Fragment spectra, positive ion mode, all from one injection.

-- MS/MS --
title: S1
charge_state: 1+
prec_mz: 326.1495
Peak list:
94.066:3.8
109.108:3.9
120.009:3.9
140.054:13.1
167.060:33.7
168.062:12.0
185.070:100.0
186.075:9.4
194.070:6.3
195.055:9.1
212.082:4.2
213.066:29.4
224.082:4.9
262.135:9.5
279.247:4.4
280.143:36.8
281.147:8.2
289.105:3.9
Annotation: Ion C18H20N3O3+, likely [M+H]+ of C18H19N3O3; structure open. Observed at 426 s.
Ranked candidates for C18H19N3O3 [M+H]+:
- CCC(C)C(NC(=O)c1cc2c(cn1)[nH]c1ccccc12)C(=O)O, p=12%
- CCC(C)C(NC(=O)c1nccc2c1[nH]c1ccccc12)C(=O)O (in silico), p=9%
- CC(C)CC(NC(=O)c1cc2c(cn1)[nH]c1ccccc12)C(=O)O, p=5%
- something else, p=74%

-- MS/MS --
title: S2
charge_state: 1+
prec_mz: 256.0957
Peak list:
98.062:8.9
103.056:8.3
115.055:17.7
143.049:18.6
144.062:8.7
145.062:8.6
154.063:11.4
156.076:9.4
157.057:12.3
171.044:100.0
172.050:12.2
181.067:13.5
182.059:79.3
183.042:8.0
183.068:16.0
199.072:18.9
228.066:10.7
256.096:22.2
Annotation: The ion is C15H14NO3+. Observed at 409 s.

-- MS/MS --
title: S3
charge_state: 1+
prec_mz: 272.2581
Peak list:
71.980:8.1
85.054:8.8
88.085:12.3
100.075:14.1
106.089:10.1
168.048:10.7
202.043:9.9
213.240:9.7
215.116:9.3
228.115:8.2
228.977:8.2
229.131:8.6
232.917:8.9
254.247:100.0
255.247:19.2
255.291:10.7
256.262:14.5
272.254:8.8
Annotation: The ion is C16H34NO2+. Observed at 392 s.

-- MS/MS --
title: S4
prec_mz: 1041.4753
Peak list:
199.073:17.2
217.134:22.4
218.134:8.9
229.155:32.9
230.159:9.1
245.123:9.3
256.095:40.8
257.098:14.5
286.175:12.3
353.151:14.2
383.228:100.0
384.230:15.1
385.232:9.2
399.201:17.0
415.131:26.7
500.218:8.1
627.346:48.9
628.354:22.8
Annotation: Not annotated. Observed at 390 s.

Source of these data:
Instrument: maxis
Preparation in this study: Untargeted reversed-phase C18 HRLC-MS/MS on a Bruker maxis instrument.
Medium: CA-MHB
Run type: medium control
Project: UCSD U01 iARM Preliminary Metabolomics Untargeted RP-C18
Tags: UCSD U01
MassIVE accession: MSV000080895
